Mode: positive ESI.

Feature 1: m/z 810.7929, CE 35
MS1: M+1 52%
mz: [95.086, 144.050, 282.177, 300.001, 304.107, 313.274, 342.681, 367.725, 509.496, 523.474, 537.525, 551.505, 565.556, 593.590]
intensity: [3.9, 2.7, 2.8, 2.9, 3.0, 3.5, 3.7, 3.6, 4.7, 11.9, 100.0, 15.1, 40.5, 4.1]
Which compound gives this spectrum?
Ion formula probably C51H104NO5+. Observed at 823 s.
Peak assignments: 565.556: C37H73O3+; 537.525: C35H69O3+

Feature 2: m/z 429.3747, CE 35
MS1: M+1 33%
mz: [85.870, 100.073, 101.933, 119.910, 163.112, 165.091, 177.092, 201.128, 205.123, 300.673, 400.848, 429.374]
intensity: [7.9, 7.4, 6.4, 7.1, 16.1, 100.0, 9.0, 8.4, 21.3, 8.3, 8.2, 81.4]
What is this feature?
Ion formula C29H49O2+; adduct and structure open. Observed at 824 s.
Peak assignments: 429.374: C29H49O2+ (precursor); 205.123: C13H17O2+; 201.128: C14H17O+; 177.092: C11H13O2+; 165.091: C10H13O2+; 163.112: C11H15O+
Possible structures (probability): Cc1c(C)c2c(c(C)c1O)CCC(C)(C=CCC(C)CCCC(C)CCCC(C)C)O2 as [M+H]+, p=0.25; 13-hydroxy-alpha-tocopherol, Cc1c(C)c2c(c(C)c1O)CCC(C)(CCCC(C)CCCC(C)CCCC(C)CO)O2 as [M+H-H2O]+, p=0.05; C=C(C)C(CCC(C)CCCC(C)C)CCC1(C)CCc2c(C)c(O)c(C)c(C)c2O1 as [M+H]+, p=0.04; Cc1c(C)c2c(c(C)c1O)CCC(C)(CCCC(C)CCCC(C)CCCC(C)(C)O)O2 as [M+H-H2O]+, p=0.04; not listed, p=0.62

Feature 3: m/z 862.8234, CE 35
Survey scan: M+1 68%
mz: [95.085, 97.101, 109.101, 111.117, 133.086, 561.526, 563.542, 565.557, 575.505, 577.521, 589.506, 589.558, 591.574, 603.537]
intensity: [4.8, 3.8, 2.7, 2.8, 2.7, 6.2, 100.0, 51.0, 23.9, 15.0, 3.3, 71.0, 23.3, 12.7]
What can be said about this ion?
Ion formula probably C55H108NO5+. Observed at 825 s.
Peak assignments: 589.558: C39H73O3+; 577.521: C37H69O4+; 565.557: C37H73O3+; 563.542: C37H71O3+; 561.526: C37H69O3+; 95.085: C7H11+

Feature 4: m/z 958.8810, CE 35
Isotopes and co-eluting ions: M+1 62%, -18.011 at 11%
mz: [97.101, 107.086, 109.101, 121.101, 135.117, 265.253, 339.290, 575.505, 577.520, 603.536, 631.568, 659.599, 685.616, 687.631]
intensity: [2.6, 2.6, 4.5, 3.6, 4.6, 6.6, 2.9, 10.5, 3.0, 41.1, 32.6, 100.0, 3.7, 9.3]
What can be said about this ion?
[M+NH4]+ of TG 58:3, C61H112O6 (rule-based lipid annotation). Only the total of carbons and double bonds is known. Observed at 825 s.
Peak assignments: 687.631: C45H83O4+; 659.599: C43H79O4+; 631.568: C41H75O4+; 603.536: C39H71O4+; 575.505: C37H67O4+; 265.253: C18H33O+; 135.117: C10H15+; 109.101: C8H13+

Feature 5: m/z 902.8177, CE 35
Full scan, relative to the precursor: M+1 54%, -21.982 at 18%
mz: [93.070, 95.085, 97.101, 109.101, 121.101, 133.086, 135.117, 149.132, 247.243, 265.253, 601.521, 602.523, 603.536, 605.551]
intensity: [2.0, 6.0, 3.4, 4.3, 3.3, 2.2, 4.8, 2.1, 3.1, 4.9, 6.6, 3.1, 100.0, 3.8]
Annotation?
Level 3: TG 54:3 | C57H104O6 | [M+NH4]+. Observed at 825 s.
Peak assignments: 603.536: C39H71O4+; 601.521: C39H69O4+; 265.253: C18H33O+; 135.117: C10H15+; 109.101: C8H13+; 95.085: C7H11+

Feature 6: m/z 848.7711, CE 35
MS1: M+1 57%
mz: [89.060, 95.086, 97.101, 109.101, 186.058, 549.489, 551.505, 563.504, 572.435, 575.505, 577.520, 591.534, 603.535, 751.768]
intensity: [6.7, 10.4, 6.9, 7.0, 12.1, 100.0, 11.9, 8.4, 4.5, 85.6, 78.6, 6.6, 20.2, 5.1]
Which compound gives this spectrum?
[M+NH4]+ of TG 50:2, C53H98O6 (rule-based lipid annotation). Observed at 825 s.
Peak assignments: 603.535: C39H71O4+; 591.534: C38H71O4+; 577.520: C37H69O4+; 575.505: C37H67O4+; 563.504: C36H67O4+; 551.505: C35H67O4+; 549.489: C35H65O4+; 109.101: C8H13+; 97.101: C7H13+; 95.086: C7H11+

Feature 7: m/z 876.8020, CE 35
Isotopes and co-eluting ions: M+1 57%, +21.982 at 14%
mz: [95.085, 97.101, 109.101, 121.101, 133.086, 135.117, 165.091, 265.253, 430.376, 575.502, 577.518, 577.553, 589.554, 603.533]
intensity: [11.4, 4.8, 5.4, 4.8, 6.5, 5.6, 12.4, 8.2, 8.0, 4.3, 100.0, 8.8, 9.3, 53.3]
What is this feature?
Lipid: TG 52:2 (C55H102O6, [M+NH4]+). Observed at 826 s.
Peak assignments: 603.533: C39H71O4+; 589.554: C39H73O3+; 577.518: C37H69O4+; 575.502: C37H67O4+; 265.253: C18H33O+; 165.091: C10H13O2+; 135.117: C10H15+; 121.101: C9H13+; 109.101: C8H13+; 97.101: C7H13+; 95.085: C7H11+

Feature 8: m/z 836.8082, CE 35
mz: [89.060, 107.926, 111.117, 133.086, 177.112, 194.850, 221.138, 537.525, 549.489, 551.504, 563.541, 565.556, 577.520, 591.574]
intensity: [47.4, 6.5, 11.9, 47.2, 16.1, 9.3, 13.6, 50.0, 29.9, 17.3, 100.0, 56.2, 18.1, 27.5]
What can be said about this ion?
Ion formula probably C53H106NO5+. Observed at 827 s.
Peak assignments: 565.556: C37H73O3+; 563.541: C37H71O3+; 551.504: C35H67O4+; 537.525: C35H69O3+; 111.117: C8H15+

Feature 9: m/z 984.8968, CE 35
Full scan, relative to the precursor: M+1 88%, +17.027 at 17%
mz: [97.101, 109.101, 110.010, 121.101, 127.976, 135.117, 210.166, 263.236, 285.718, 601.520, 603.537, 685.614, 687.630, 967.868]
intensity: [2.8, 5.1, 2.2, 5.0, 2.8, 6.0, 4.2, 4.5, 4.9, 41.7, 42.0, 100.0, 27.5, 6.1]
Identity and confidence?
triacylglycerol; TG 60:4; C63H114O6; [M+NH4]+. Observed at 827 s.
Peak assignments: 967.868: C63H115O6+ loss of NH3; 687.630: C45H83O4+; 685.614: C45H81O4+; 603.537: C39H71O4+; 601.520: C39H69O4+; 135.117: C10H15+; 121.101: C9H13+; 109.101: C8H13+

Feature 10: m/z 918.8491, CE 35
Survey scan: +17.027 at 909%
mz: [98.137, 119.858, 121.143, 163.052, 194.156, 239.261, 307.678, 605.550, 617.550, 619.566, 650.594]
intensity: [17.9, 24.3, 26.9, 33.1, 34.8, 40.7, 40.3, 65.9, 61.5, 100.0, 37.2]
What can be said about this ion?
Ion formula C58H112NO6+; adduct and structure open. Observed at 828 s.
Peak assignments: 619.566: C40H75O4+; 617.550: C40H73O4+; 605.550: C39H73O4+

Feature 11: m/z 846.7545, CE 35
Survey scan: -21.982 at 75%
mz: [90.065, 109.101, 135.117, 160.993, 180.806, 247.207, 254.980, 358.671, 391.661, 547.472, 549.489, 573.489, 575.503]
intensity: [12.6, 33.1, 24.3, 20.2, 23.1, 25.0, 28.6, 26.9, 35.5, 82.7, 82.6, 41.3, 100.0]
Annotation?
[M+NH4]+ of TG 50:3, C53H96O6 (rule-based lipid annotation). Observed at 828 s.
Peak assignments: 575.503: C37H67O4+; 573.489: C37H65O4+; 549.489: C35H65O4+; 547.472: C35H63O4+; 135.117: C10H15+; 109.101: C8H13+

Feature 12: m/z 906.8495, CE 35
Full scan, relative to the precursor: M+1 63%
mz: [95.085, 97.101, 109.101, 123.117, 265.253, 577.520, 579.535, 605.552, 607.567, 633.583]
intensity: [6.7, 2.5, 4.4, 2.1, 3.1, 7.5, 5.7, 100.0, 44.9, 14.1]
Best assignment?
Level 3: TG 54:1 | C57H108O6 | [M+NH4]+. Observed at 829 s.
Peak assignments: 633.583: C41H77O4+; 607.567: C39H75O4+; 605.552: C39H73O4+; 579.535: C37H71O4+; 577.520: C37H69O4+; 109.101: C8H13+; 95.085: C7H11+

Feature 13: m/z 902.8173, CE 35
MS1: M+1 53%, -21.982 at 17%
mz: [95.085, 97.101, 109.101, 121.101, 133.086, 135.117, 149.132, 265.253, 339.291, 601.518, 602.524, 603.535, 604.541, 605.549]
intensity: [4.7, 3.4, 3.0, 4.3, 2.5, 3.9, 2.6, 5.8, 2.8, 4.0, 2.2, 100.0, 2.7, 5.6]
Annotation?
Lipid: TG 54:3 (C57H104O6, [M+NH4]+). Observed at 829 s.
Peak assignments: 605.549: C39H73O4+; 603.535: C39H71O4+; 601.518: C39H69O4+; 265.253: C18H33O+; 121.101: C9H13+; 95.085: C7H11+

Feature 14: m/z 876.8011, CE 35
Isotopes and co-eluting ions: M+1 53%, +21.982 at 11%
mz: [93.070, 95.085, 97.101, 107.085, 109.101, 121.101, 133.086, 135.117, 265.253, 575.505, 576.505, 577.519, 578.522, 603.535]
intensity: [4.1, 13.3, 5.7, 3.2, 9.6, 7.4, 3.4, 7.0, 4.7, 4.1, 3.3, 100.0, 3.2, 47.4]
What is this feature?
triacylglycerol; TG 52:2; C55H102O6; [M+NH4]+. Observed at 829 s.
Peak assignments: 603.535: C39H71O4+; 577.519: C37H69O4+; 575.505: C37H67O4+; 265.253: C18H33O+; 135.117: C10H15+; 121.101: C9H13+; 109.101: C8H13+; 97.101: C7H13+; 95.085: C7H11+; 93.070: C7H9+

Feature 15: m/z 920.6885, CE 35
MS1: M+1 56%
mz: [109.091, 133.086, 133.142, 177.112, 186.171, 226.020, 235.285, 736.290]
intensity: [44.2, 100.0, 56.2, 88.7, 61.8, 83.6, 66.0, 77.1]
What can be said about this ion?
No confident match or formula. Observed at 829 s.

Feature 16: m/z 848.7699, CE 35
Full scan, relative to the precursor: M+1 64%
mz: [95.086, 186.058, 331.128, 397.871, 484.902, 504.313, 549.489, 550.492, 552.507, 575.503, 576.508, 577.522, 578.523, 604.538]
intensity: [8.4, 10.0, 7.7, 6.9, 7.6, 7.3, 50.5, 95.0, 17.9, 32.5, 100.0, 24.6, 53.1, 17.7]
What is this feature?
triacylglycerol; TG 50:2; C53H98O6; [M+NH4]+. Only the total of carbons and double bonds is known. Observed at 829 s.
Peak assignments: 575.503: C37H67O4+; 549.489: C35H65O4+; 95.086: C7H11+

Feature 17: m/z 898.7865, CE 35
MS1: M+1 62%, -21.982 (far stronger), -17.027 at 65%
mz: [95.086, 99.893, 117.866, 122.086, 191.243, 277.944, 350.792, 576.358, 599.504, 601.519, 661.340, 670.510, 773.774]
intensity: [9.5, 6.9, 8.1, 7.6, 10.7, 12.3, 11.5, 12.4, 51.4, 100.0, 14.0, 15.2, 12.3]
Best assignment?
Ion formula probably C57H104NO6+. Observed at 830 s.
Peak assignments: 773.774: C52H101O3+; 601.519: C39H69O4+; 599.504: C39H67O4+; 95.086: C7H11+

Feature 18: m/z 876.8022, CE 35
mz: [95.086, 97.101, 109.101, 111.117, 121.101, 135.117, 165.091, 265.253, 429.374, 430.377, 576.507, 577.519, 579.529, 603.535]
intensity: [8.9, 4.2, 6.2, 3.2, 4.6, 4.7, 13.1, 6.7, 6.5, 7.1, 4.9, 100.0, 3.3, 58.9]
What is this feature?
C55H106NO6+; most likely C55H102O6 as [M+NH4]+. No structure assigned. Class: Glycerolipids. Observed at 832 s.
Peak assignments: 603.535: C39H71O4+; 577.519: C37H69O4+; 429.374: C29H49O2+; 265.253: C18H33O+; 165.091: C10H13O2+; 135.117: C10H15+; 121.101: C9H13+; 109.101: C8H13+; 97.101: C7H13+; 95.086: C7H11+

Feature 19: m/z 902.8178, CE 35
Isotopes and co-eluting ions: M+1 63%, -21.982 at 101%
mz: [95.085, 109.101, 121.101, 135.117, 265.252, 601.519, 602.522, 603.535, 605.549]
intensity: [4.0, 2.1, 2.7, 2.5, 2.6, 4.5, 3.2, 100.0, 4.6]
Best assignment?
Ion formula probably C57H108NO6+. Observed at 832 s.
Peak assignments: 605.549: C39H73O4+; 603.535: C39H71O4+; 601.519: C39H69O4+

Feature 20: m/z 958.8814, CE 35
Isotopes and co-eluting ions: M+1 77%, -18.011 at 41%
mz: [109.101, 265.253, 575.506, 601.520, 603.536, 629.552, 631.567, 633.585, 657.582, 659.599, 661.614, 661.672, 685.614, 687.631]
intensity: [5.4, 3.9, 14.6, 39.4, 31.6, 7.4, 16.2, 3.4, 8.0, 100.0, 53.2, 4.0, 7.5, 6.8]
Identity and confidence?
[M+NH4]+ of TG 58:3, C61H112O6 (rule-based lipid annotation). Observed at 833 s.
Peak assignments: 687.631: C45H83O4+; 685.614: C45H81O4+; 661.614: C43H81O4+; 659.599: C43H79O4+; 657.582: C43H77O4+; 631.567: C41H75O4+; 629.552: C41H73O4+; 603.536: C39H71O4+; 601.520: C39H69O4+; 575.506: C37H67O4+; 109.101: C8H13+

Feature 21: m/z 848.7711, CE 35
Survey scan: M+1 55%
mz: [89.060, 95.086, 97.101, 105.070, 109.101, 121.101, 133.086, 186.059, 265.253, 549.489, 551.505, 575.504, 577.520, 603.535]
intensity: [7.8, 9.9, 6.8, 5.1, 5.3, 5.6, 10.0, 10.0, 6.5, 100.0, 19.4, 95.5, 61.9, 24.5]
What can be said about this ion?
triacylglycerol; TG 50:2; C53H98O6; [M+NH4]+. Observed at 833 s.
Peak assignments: 603.535: C39H71O4+; 577.520: C37H69O4+; 575.504: C37H67O4+; 551.505: C35H67O4+; 549.489: C35H65O4+; 265.253: C18H33O+; 121.101: C9H13+; 109.101: C8H13+; 105.070: C8H9+; 97.101: C7H13+; 95.086: C7H11+

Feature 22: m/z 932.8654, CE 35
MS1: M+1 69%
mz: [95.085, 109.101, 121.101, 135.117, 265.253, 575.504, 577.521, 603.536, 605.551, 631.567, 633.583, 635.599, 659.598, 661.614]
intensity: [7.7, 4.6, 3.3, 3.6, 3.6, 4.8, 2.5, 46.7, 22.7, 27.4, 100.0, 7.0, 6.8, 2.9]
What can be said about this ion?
triacylglycerol; TG 56:2; C59H110O6; [M+NH4]+. Only the total of carbons and double bonds is known. Observed at 834 s.
Peak assignments: 659.598: C43H79O4+; 635.599: C41H79O4+; 633.583: C41H77O4+; 631.567: C41H75O4+; 605.551: C39H73O4+; 603.536: C39H71O4+; 575.504: C37H67O4+; 109.101: C8H13+; 95.085: C7H11+

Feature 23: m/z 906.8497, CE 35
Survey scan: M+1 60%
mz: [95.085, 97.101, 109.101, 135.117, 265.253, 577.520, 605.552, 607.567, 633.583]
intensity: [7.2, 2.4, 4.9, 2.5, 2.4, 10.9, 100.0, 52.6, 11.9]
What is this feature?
triacylglycerol; TG 54:1; C57H108O6; [M+NH4]+. Sum composition; the individual chains are not resolved. Observed at 835 s.
Peak assignments: 633.583: C41H77O4+; 607.567: C39H75O4+; 605.552: C39H73O4+; 577.520: C37H69O4+; 109.101: C8H13+; 95.085: C7H11+

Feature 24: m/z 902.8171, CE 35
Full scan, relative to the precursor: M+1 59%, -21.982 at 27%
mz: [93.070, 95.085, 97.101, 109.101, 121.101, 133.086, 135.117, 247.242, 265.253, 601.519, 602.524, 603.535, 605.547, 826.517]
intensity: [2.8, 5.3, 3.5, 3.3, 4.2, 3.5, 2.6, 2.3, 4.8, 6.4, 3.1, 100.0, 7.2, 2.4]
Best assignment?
Level 3: TG 54:3 | C57H104O6 | [M+NH4]+. Observed at 835 s.
Peak assignments: 603.535: C39H71O4+; 601.519: C39H69O4+; 265.253: C18H33O+; 121.101: C9H13+; 95.085: C7H11+

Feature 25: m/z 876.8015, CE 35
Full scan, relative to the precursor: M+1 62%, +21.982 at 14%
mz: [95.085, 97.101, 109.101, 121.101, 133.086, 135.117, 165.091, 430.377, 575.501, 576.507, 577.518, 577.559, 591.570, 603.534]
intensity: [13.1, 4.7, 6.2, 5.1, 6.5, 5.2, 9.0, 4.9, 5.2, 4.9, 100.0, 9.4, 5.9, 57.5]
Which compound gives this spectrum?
triacylglycerol; TG 52:2; C55H102O6; [M+NH4]+. Observed at 835 s.
Peak assignments: 603.534: C39H71O4+; 591.570: C39H75O3+; 577.518: C37H69O4+; 575.501: C37H67O4+; 165.091: C10H13O2+; 135.117: C10H15+; 121.101: C9H13+; 109.101: C8H13+; 97.101: C7H13+; 95.085: C7H11+

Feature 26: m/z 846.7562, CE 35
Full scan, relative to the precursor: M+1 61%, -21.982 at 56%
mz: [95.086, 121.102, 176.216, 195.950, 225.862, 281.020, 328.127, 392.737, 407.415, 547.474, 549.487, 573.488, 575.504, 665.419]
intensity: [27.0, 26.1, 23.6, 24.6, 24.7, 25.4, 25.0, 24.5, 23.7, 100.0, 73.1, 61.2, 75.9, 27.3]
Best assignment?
[M+NH4]+ of TG 50:3, C53H96O6 (rule-based lipid annotation). Observed at 835 s.
Peak assignments: 575.504: C37H67O4+; 573.488: C37H65O4+; 549.487: C35H65O4+; 547.474: C35H63O4+; 121.102: C9H13+; 95.086: C7H11+

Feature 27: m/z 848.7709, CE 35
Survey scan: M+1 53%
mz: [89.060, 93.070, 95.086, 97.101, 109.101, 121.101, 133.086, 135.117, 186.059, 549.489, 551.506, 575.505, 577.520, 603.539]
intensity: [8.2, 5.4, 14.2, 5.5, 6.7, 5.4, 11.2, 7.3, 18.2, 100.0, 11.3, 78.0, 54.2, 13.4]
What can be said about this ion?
Lipid: TG 50:2 (C53H98O6, [M+NH4]+). Observed at 836 s.
Peak assignments: 577.520: C37H69O4+; 575.505: C37H67O4+; 549.489: C35H65O4+; 135.117: C10H15+; 121.101: C9H13+; 109.101: C8H13+; 97.101: C7H13+; 95.086: C7H11+; 93.070: C7H9+

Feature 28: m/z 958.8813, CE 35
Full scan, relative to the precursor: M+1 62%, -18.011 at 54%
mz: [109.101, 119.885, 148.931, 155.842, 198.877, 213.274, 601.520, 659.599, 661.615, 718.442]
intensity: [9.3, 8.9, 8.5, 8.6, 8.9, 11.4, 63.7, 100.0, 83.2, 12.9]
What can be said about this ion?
triacylglycerol; TG 58:3; C61H112O6; [M+NH4]+. Observed at 836 s.
Peak assignments: 661.615: C43H81O4+; 659.599: C43H79O4+; 601.520: C39H69O4+; 109.101: C8H13+

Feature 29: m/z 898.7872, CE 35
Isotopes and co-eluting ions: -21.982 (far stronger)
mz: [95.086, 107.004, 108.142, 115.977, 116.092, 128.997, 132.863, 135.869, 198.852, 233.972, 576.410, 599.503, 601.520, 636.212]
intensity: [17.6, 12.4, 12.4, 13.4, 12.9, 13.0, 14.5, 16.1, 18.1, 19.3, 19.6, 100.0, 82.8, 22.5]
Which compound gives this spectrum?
C57H104NO6+; most likely C57H100O6 as [M+NH4]+. No structure assigned. Observed at 837 s.
Peak assignments: 601.520: C39H69O4+; 599.503: C39H67O4+; 95.086: C7H11+

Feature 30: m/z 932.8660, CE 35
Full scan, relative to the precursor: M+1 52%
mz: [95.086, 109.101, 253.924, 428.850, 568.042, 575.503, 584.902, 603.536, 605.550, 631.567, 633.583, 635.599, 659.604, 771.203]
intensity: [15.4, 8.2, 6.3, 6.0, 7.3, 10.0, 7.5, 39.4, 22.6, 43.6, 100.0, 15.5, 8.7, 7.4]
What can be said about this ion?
Level 3: TG 56:2 | C59H110O6 | [M+NH4]+. Observed at 837 s.
Peak assignments: 635.599: C41H79O4+; 633.583: C41H77O4+; 631.567: C41H75O4+; 605.550: C39H73O4+; 603.536: C39H71O4+; 575.503: C37H67O4+; 109.101: C8H13+; 95.086: C7H11+

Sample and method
Source: Homo sapiens
Mass spectrometer: Obitrap ID-X Tribrid
Study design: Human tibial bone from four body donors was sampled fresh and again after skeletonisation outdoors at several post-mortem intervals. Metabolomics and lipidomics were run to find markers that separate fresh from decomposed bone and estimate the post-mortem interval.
Clinical group: deceased body donor
Time: 2-10 days (fresh, pre-placement)
Method: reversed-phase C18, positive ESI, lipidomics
Decomposition stage: Fresh
Material: tibial bone
Project: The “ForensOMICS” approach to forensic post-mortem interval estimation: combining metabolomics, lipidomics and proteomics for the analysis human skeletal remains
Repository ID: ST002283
